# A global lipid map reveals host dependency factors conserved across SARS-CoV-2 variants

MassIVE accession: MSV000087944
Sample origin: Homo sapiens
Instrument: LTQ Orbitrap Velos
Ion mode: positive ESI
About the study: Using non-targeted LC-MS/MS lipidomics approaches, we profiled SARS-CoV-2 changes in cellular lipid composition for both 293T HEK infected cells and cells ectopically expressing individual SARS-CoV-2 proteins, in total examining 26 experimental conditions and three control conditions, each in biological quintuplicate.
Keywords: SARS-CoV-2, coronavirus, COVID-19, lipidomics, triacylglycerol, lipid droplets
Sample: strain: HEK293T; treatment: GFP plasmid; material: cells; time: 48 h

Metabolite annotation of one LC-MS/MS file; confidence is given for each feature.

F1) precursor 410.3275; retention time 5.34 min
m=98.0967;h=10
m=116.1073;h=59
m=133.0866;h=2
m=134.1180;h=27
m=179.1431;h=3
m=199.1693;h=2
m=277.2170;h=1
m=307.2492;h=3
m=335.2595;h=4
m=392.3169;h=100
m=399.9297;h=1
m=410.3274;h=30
Ion C24H44NO4+, likely [M+H]+ of C24H43NO4; structure open. Likely class: Fatty Acyls. Confidence 0.98.
Annotated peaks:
98.0967 C6H12N+
116.1073 C6H14NO+
134.1180 C6H16NO2+
392.3169 C24H42NO3+ (loss of H2O)
410.3274 C24H44NO4+ precursor

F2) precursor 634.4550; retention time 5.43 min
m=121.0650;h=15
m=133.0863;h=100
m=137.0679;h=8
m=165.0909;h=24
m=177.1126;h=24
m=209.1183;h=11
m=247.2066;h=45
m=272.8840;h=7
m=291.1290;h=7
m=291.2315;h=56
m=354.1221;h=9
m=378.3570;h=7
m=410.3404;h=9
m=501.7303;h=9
[M+NH4]+ of C33H60O10: Nonoxynol-9, CCCCCCCCCc1ccc(OCCOCCOCCOCCOCCOCCOCCOCCOCCO)cc1, or an isomer much like it. Likely class: Phenol ethers. Confidence 0.94.
Annotated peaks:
121.0650 C8H9O+
133.0863 C6H13O3+
165.0909 C10H13O2+
177.1126 C8H17O4+
209.1183 C12H17O3+
247.2066 C17H27O+
Structure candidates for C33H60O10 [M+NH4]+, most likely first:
Nonoxynol-9, CCCCCCCCCc1ccc(OCCOCCOCCOCCOCCOCCOCCOCCOCCO)cc1 0.35
CCC(C)CC(C)(CC)c1ccc(OCCOCCOCCOCCOCCOCCOCCOCCOCCO)cc1 0.06
CCC(C)CCC(CC)c1ccc(OCCOCCOCCOCCOCCOCCOCCOCCOCCO)cc1 0.05
CCCCCCC(C)(C)c1ccc(OCCOCCOCCOCCOCCOCCOCCOCCOCCO)cc1 0.04
none of these 0.50

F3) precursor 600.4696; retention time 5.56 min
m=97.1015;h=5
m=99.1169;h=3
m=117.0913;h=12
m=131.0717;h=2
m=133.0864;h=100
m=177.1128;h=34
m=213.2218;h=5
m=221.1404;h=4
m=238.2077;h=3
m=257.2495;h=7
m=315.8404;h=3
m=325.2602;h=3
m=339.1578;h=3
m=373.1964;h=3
[M+NH4]+ of C30H62O10: Polidocanol, CCCCCCCCCCCCOCCOCCOCCOCCOCCOCCOCCOCCOCCO, or an isomer much like it. Likely class: Organooxygen compounds. Confidence 0.95.
Annotated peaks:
97.1015 C7H13+
117.0913 C6H13O2+
133.0864 C6H13O3+
177.1128 C8H17O4+
213.2218 C14H29O+
Structure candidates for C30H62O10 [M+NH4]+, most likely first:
Polidocanol, CCCCCCCCCCCCOCCOCCOCCOCCOCCOCCOCCOCCOCCO 0.44
none of these 0.56

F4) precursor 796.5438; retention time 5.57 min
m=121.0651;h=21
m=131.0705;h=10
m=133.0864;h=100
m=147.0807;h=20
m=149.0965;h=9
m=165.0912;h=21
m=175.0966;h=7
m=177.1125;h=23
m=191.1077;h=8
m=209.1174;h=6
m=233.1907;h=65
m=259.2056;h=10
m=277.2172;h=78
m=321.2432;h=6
Ion C40H78NO14+, likely [M+NH4]+ of C40H74O14; structure open. Confidence 0.91.
Annotated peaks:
121.0651 C8H9O+
131.0705 C6H11O3+
133.0864 C6H13O3+
147.0807 C10H11O+
149.0965 C10H13O+
165.0912 C10H13O2+
175.0966 C8H15O4+
177.1125 C8H17O4+
191.1077 C12H15O2+
209.1174 C12H17O3+
233.1907 C16H25O+
259.2056 C18H27O+
277.2172 C18H29O2+
321.2432 C20H33O3+
Structure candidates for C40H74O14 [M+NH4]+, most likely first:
Triton X-100.13, CC(C)(C)CC(C)(C)c1ccc(OCCOCCOCCOCCOCCOCCOCCOCCOCCOCCOCCOCCOCCO)cc1 0.46
CCCCCCCCc1ccc(OCCOCCOCCOCCOCCOCCOCCOCCOCCOCCOCCOCCOCCO)cc1 0.13
none of these 0.41

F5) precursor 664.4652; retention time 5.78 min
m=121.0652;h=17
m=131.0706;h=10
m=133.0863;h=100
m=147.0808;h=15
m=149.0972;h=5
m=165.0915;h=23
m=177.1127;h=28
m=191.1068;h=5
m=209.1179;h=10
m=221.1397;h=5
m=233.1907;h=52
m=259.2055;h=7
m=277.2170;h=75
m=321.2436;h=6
Ion C34H66NO11+, likely [M+NH4]+ of C34H62O11; structure open. Likely class: Benzene and substituted derivatives. Confidence 0.97.
Annotated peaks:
121.0652 C8H9O+
131.0706 C6H11O3+
133.0863 C6H13O3+
147.0808 C10H11O+
149.0972 C10H13O+
165.0915 C10H13O2+
177.1127 C8H17O4+
191.1068 C12H15O2+
209.1179 C12H17O3+
221.1397 C10H21O5+
233.1907 C16H25O+
259.2055 C18H27O+
277.2170 C18H29O2+
321.2436 C20H33O3+
Structure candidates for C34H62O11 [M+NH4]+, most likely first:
Oxtoxynol-10, CC(C)(C)CC(C)(C)c1ccc(OCCOCCOCCOCCOCCOCCOCCOCCOCCOCCO)cc1 0.47
CCCCCCCCc1ccc(OCCOCCOCCOCCOCCOCCOCCOCCOCCOCCO)cc1 0.09
CCCCCC(C)(C)c1ccc(OCCOCCOCCOCCOCCOCCOCCOCCOCCOCCO)cc1 0.03
none of these 0.41
